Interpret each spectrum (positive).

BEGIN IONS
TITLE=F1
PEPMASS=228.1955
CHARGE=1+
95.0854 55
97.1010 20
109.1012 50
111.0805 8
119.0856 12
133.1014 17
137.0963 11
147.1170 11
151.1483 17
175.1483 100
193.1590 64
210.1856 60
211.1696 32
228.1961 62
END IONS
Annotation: Composition C13H26NO2+; not identified further. (p = 1.00). tR 10.2 min.
Peaks:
  95.0854 = C7H11+
  97.1010 = C7H13+
  109.1012 = C8H13+
  111.0805 = C7H11O+
  119.0856 = C9H11+
  133.1014 = C10H13+ (loss of C3H13NO2)
  147.1170 = C11H15+ (loss of C2H11NO2)
  151.1483 = C11H19+ (loss of C2H7NO2)
  175.1483 = C13H19+ (loss of 2 H2O + NH3)
  193.1590 = C13H21O+ (loss of H2O + NH3)
  210.1856 = C13H24NO+ (loss of H2O)
  211.1696 = C13H23O2+ (loss of NH3)
  228.1961 = precursor

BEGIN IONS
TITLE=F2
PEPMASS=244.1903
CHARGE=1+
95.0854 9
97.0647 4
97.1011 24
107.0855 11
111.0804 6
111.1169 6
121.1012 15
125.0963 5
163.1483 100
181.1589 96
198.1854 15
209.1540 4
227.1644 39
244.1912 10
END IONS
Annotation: Composition C13H26NO3+; not identified further. (p = 1.00). tR 10.2 min.
Peaks:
  95.0854 = C7H11+
  97.0647 = C6H9O+
  97.1011 = C7H13+
  107.0855 = C8H11+
  111.0804 = C7H11O+
  111.1169 = C8H15+
  121.1012 = C9H13+
  125.0963 = C8H13O+
  163.1483 = C12H19+ (loss of CH7NO3)
  181.1589 = C12H21O+ (loss of CH5NO2)
  198.1854 = C12H24NO+ (loss of CH2O2)
  227.1644 = C13H23O3+ (loss of NH3)
  244.1912 = precursor

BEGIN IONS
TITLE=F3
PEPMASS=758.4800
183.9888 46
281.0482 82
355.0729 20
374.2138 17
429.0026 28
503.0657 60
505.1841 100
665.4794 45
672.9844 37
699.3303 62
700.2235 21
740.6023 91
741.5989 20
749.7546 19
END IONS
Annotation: Unassigned. tR 10.7 min.

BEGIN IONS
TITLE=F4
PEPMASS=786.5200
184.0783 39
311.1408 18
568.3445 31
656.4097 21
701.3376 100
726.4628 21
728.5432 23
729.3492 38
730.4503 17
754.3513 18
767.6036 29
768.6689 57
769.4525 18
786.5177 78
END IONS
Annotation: Unassigned. tR 10.9 min.

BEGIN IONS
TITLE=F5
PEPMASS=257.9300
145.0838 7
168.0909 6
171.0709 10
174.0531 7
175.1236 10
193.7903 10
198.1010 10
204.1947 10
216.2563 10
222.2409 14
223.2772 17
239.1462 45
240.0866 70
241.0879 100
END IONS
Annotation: Not annotated. tR 11.6 min.

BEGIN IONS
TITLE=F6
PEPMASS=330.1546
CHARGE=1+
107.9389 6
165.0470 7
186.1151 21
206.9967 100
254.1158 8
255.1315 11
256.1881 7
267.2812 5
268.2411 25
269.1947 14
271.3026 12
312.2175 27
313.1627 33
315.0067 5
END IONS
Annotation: No annotation. tR 11.6 min.

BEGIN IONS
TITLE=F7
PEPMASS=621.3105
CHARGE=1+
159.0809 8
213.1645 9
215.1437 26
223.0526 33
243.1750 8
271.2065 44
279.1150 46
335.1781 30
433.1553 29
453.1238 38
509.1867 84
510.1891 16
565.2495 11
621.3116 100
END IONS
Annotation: Ion C33H51O7P2+, likely [M+H]+ of C33H50O7P2; structure open. Class: Benzene and substituted derivatives. (p = 0.96). tR 12.0 min.
Candidates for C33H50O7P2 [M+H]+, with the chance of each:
  CC(C)(C)c1ccc(OP2OCC3(CO2)COP(=O)(Oc2ccc(C(C)(C)C)cc2C(C)(C)C)OC3)c(C(C)(C)C)c1, p=0.30
  CC(C)(C)c1ccc(OP2(=O)OCC3(CO2)COP(=O)(c2ccc(C(C)(C)C)cc2C(C)(C)C)OC3)c(C(C)(C)C)c1 (in silico), p=0.04
  other, p=0.66
Peaks:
  159.0809 = C11H11O+
  213.1645 = C16H21+
  215.1437 = C15H19O+
  223.0526 = C11H12O3P+
  243.1750 = C17H23O+
  271.2065 = C19H27O+
  279.1150 = C15H20O3P+
  433.1553 = C19H31O7P2+
  453.1238 = C21H27O7P2+
  509.1867 = C25H35O7P2+
  565.2495 = C29H43O7P2+ (loss of C4H8)
  621.3116 = precursor

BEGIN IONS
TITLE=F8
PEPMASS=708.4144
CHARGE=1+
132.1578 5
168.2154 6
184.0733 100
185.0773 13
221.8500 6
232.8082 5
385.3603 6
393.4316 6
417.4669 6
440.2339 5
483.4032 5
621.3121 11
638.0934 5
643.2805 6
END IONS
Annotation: No confident match or formula. tR 12.0 min.

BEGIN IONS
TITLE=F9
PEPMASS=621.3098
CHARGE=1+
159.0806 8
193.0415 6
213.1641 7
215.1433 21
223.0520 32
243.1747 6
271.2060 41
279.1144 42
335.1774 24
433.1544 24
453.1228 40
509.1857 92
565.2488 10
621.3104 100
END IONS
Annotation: Ion C33H51O7P2+, likely [M+H]+ of C33H50O7P2; structure open. (p = 0.96). tR 12.1 min.
Candidates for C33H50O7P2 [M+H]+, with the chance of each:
  CC(C)(C)c1ccc(OP2OCC3(CO2)COP(=O)(Oc2ccc(C(C)(C)C)cc2C(C)(C)C)OC3)c(C(C)(C)C)c1, p=0.30
  CC(C)(C)c1ccc(OP2(=O)OCC3(CO2)COP(=O)(c2ccc(C(C)(C)C)cc2C(C)(C)C)OC3)c(C(C)(C)C)c1 (in silico), p=0.04
  other, p=0.66
Peaks:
  159.0806 = C11H11O+
  213.1641 = C16H21+
  215.1433 = C15H19O+
  223.0520 = C11H12O3P+
  243.1747 = C17H23O+
  271.2060 = C19H27O+
  279.1144 = C15H20O3P+
  335.1774 = C19H28O3P+
  433.1544 = C19H31O7P2+
  453.1228 = C21H27O7P2+
  509.1857 = C25H35O7P2+
  565.2488 = C29H43O7P2+ (loss of C4H8)
  621.3104 = precursor

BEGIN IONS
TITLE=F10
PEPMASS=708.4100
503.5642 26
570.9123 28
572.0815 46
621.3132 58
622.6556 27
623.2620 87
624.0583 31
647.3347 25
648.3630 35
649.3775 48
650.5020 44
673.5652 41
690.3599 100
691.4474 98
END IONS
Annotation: Unknown. tR 12.2 min.

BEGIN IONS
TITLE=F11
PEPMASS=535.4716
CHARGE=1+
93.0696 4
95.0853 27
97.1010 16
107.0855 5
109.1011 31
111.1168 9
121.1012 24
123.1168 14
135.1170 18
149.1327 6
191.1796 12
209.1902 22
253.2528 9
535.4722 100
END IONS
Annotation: Composition C34H63O4+; not identified further. (p = 0.95). tR 13.6 min.
Peaks:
  93.0696 = C7H9+
  95.0853 = C7H11+
  97.1010 = C7H13+
  107.0855 = C8H11+
  109.1011 = C8H13+
  111.1168 = C8H15+
  121.1012 = C9H13+
  123.1168 = C9H15+
  135.1170 = C10H15+
  149.1327 = C11H17+
  191.1796 = C14H23+
  209.1902 = C14H25O+
  253.2528 = C17H33O+
  535.4722 = precursor

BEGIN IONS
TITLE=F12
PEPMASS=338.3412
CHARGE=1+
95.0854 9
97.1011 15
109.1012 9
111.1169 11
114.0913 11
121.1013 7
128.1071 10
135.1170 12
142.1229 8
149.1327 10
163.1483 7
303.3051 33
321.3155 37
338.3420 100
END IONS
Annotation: [M+H]+ of FA 22:1 amide, C22H43NO; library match, given at the level the spectrum supports. The chain is known only by its carbons and double bonds. Belongs to fatty acid amide. tR 13.7 min.
Peaks:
  97.1011 = C7H13+
  109.1012 = C8H13+
  111.1169 = C8H15+
  114.0913 = C6H12NO+
  121.1013 = C9H13+
  128.1071 = C7H14NO+
  135.1170 = C10H15+
  142.1229 = C8H16NO+
  149.1327 = C11H17+
  163.1483 = C12H19+
  303.3051 = C22H39+ (loss of H2O + NH3)
  321.3155 = C22H41O+ (loss of NH3)
  338.3420 = precursor

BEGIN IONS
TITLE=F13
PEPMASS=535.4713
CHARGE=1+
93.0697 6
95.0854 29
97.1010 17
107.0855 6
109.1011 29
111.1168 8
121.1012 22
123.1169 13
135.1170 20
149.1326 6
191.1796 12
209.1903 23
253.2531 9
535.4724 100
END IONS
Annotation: Composition C34H63O4+; not identified further. (p = 0.95). tR 13.7 min.
Peaks:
  93.0697 = C7H9+
  95.0854 = C7H11+
  97.1010 = C7H13+
  107.0855 = C8H11+
  109.1011 = C8H13+
  111.1168 = C8H15+
  121.1012 = C9H13+
  123.1169 = C9H15+
  135.1170 = C10H15+
  149.1326 = C11H17+
  191.1796 = C14H23+
  209.1903 = C14H25O+
  253.2531 = C17H33O+
  535.4724 = precursor

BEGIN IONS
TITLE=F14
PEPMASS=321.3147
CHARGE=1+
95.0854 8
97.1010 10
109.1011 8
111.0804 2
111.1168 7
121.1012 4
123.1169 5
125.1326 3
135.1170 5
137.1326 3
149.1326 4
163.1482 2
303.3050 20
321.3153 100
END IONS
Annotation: Level 3: related to the [M+H-H2O]+ ion of Lactobacillic acid, CCCCCCC1CC1CCCCCCCCCC(=O)O, with +C3H6 (+42.0470 Da). Ion formula C22H41O+. tR 13.8 min.
Peaks:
  95.0854 = C7H11+
  97.1010 = C7H13+
  109.1011 = C8H13+
  111.0804 = C7H11O+
  111.1168 = C8H15+
  121.1012 = C9H13+
  123.1169 = C9H15+
  125.1326 = C9H17+
  135.1170 = C10H15+
  137.1326 = C10H17+
  149.1326 = C11H17+
  163.1482 = C12H19+
  303.3050 = C22H39+ (loss of H2O)
  321.3153 = precursor

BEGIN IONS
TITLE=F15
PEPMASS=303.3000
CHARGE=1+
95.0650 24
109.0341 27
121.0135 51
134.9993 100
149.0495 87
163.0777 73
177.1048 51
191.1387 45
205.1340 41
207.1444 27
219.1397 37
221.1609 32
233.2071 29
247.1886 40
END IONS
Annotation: No annotation. tR 13.9 min.

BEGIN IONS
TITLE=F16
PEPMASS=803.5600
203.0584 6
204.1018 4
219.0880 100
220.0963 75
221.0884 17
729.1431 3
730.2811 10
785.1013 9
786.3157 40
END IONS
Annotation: No confident match or formula. tR 14.0 min.

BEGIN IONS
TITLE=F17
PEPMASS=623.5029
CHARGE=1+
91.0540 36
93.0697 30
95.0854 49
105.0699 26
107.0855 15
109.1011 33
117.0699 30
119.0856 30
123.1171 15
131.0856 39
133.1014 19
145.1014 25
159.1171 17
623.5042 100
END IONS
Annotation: Ion C41H67O4+, likely [M+H-H2O]+ of C41H68O5; structure open. (p = 0.96). tR 14.5 min.
Peaks:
  91.0540 = C7H7+
  93.0697 = C7H9+
  95.0854 = C7H11+
  105.0699 = C8H9+
  107.0855 = C8H11+
  109.1011 = C8H13+
  117.0699 = C9H9+
  119.0856 = C9H11+
  123.1171 = C9H15+
  131.0856 = C10H11+
  133.1014 = C10H13+
  145.1014 = C11H13+
  159.1171 = C12H15+
  623.5042 = precursor

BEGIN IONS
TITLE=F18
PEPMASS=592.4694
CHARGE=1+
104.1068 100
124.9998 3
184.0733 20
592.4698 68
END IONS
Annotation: Lipid LPC O-24:1 (C32H66NO6P, [M+H]+); chains and positions are not fixed. (p = 0.94). tR 14.6 min.
Peaks:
  104.1068 = C5H14NO+
  184.0733 = C5H15NO4P+
  592.4698 = precursor

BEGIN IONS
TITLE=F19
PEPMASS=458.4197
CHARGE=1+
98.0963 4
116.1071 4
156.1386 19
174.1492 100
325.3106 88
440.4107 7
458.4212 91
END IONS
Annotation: Ion C27H56NO4+, likely [M+H]+ of C27H55NO4; structure open. (p = 0.94). tR 15.0 min.
Candidates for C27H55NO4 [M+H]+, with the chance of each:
  CCCCCCCCCCCCCCCCCC(=O)OC(C)CN(CC(C)O)CC(C)O (in silico), p=0.10
  other, p=0.90
Peaks:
  156.1386 = C9H18NO+
  174.1492 = C9H20NO2+
  325.3106 = C21H41O2+
  440.4107 = C27H54NO3+ (loss of H2O)
  458.4212 = precursor

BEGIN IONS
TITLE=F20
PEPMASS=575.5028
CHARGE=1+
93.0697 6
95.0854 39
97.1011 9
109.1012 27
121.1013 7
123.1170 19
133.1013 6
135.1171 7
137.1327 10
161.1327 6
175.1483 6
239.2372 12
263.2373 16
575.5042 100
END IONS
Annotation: Composition C37H67O4+; not identified further. Class: Glycerolipids. (p = 0.99). tR 15.1 min.
Peaks:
  93.0697 = C7H9+
  95.0854 = C7H11+
  97.1011 = C7H13+
  109.1012 = C8H13+
  121.1013 = C9H13+
  123.1170 = C9H15+
  133.1013 = C10H13+
  135.1171 = C10H15+
  137.1327 = C10H17+
  161.1327 = C12H17+
  175.1483 = C13H19+
  239.2372 = C16H31O+
  263.2373 = C18H31O+
  575.5042 = precursor

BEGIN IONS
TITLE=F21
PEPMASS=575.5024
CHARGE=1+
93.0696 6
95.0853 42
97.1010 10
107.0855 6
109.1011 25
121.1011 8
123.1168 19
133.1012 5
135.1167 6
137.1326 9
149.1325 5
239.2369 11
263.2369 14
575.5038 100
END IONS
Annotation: Composition C37H67O4+; not identified further. (p = 0.99). tR 15.3 min.
Peaks:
  93.0696 = C7H9+
  95.0853 = C7H11+
  97.1010 = C7H13+
  107.0855 = C8H11+
  109.1011 = C8H13+
  121.1011 = C9H13+
  123.1168 = C9H15+
  133.1012 = C10H13+
  135.1167 = C10H15+
  137.1326 = C10H17+
  149.1325 = C11H17+
  239.2369 = C16H31O+
  263.2369 = C18H31O+
  575.5038 = precursor

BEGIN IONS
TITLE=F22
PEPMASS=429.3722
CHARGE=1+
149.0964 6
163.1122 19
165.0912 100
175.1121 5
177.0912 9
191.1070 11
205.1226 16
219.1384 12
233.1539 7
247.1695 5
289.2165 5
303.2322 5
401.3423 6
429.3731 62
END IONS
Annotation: Composition C29H49O2+; not identified further. Class: Prenol lipids. (p = 0.98). tR 15.7 min.
Peaks:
  149.0964 = C10H13O+
  163.1122 = C11H15O+
  165.0912 = C10H13O2+
  175.1121 = C12H15O+
  177.0912 = C11H13O2+
  191.1070 = C12H15O2+
  205.1226 = C13H17O2+
  219.1384 = C14H19O2+
  233.1539 = C15H21O2+
  247.1695 = C16H23O2+
  289.2165 = C19H29O2+
  303.2322 = C20H31O2+
  401.3423 = C27H45O2+ (loss of C2H4)
  429.3731 = precursor

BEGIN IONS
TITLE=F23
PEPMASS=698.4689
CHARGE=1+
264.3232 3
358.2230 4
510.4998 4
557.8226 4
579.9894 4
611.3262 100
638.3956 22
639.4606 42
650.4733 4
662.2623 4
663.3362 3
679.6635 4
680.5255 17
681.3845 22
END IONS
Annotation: No annotation. tR 15.8 min.

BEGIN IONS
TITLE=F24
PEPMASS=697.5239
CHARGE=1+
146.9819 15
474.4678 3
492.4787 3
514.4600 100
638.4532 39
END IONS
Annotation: Lipid SM 32:1;O2 (C37H75N2O6P, [M+Na]+); chains and positions are not fixed. (p = 0.97). tR 16.1 min.
Peaks:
  146.9819 = C2H5NaO4P+
  638.4532 = C34H66NNaO6P+ (loss of C3H9N)

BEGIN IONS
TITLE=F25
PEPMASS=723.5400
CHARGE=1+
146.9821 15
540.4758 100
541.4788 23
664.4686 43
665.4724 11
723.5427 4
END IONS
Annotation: Lipid SM 34:2;O2 (C39H77N2O6P, [M+Na]+); chains and positions are not fixed. (p = 0.96). tR 16.3 min.
Peaks:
  146.9821 = C2H5NaO4P+
  664.4686 = C36H68NNaO6P+ (loss of C3H9N)
  723.5427 = precursor

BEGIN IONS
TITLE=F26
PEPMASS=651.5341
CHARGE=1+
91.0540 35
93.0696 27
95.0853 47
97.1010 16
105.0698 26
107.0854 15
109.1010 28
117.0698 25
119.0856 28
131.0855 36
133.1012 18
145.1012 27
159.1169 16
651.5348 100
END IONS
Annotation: Ion C43H71O4+, likely [M+H-H2O]+ of C43H72O5; structure open. Class: Glycerolipids. (p = 0.95). tR 16.6 min.
Peaks:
  91.0540 = C7H7+
  93.0696 = C7H9+
  95.0853 = C7H11+
  97.1010 = C7H13+
  105.0698 = C8H9+
  107.0854 = C8H11+
  109.1010 = C8H13+
  117.0698 = C9H9+
  119.0856 = C9H11+
  131.0855 = C10H11+
  133.1012 = C10H13+
  145.1012 = C11H13+
  159.1169 = C12H15+
  651.5348 = precursor

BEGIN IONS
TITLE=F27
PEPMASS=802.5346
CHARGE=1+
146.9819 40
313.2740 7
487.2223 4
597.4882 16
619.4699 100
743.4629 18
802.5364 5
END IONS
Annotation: Ion C44H78NNaO8P+, likely [M+Na]+ of C44H78NO8P; structure open. Class: Glycerophospholipids. (p = 0.99). tR 17.3 min.
Peaks:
  146.9819 = C2H5NaO4P+
  313.2740 = C19H37O3+
  487.2223 = C25H37NaO6P+
  597.4882 = C39H65O4+
  743.4629 = C41H69NaO8P+ (loss of C3H9N)
  802.5364 = precursor

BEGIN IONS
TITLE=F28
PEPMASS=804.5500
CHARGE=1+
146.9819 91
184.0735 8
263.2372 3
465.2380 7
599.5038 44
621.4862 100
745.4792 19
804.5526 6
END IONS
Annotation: Ion C44H80NNaO8P+, likely [M+Na]+ of C44H80NO8P; structure open. Class: Glycerophospholipids. (p = 0.94). tR 17.7 min.
Peaks:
  146.9819 = C2H5NaO4P+
  599.5038 = C39H67O4+
  745.4792 = C41H71NaO8P+ (loss of C3H9N)
  804.5526 = precursor

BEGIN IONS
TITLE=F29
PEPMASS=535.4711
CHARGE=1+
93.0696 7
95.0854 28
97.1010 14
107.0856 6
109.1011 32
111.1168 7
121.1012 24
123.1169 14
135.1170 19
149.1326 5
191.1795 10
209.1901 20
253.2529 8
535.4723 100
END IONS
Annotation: Composition C34H63O4+; not identified further. Class: Glycerolipids. (p = 0.95). tR 18.0 min.
Peaks:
  93.0696 = C7H9+
  95.0854 = C7H11+
  97.1010 = C7H13+
  107.0856 = C8H11+
  109.1011 = C8H13+
  111.1168 = C8H15+
  121.1012 = C9H13+
  123.1169 = C9H15+
  135.1170 = C10H15+
  149.1326 = C11H17+
  191.1795 = C14H23+
  209.1901 = C14H25O+
  253.2529 = C17H33O+
  535.4723 = precursor

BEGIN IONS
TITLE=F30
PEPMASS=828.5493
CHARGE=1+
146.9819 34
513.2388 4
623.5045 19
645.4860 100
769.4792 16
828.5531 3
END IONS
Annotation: Ion C46H80NNaO8P+, likely [M+Na]+ of C46H80NO8P; structure open. Class: Glycerophospholipids. (p = 0.98). tR 18.3 min.
Peaks:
  146.9819 = C2H5NaO4P+
  513.2388 = C27H39NaO6P+
  623.5045 = C41H67O4+
  769.4792 = C43H71NaO8P+ (loss of C3H9N)
  828.5531 = precursor

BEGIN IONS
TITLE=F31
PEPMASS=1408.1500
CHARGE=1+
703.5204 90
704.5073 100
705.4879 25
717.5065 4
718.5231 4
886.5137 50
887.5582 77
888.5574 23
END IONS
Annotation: Unknown. tR 18.4 min.

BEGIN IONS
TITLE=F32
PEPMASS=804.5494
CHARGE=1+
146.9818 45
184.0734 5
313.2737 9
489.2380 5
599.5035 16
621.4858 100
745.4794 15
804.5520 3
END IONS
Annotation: Ion C44H80NNaO8P+, likely [M+Na]+ of C44H80NO8P; structure open. Class: Glycerophospholipids. (p = 0.95). tR 18.8 min.
Peaks:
  146.9818 = C2H5NaO4P+
  313.2737 = C19H37O3+
  489.2380 = C25H39NaO6P+
  599.5035 = C39H67O4+
  745.4794 = C41H71NaO8P+ (loss of C3H9N)
  804.5520 = precursor

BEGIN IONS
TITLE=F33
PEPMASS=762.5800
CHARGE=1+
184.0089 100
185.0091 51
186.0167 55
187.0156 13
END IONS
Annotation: Unassigned. tR 18.9 min.

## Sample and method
Organism or sample type: Homo sapiens
MS platform: LTQ Velos ETD
Preparation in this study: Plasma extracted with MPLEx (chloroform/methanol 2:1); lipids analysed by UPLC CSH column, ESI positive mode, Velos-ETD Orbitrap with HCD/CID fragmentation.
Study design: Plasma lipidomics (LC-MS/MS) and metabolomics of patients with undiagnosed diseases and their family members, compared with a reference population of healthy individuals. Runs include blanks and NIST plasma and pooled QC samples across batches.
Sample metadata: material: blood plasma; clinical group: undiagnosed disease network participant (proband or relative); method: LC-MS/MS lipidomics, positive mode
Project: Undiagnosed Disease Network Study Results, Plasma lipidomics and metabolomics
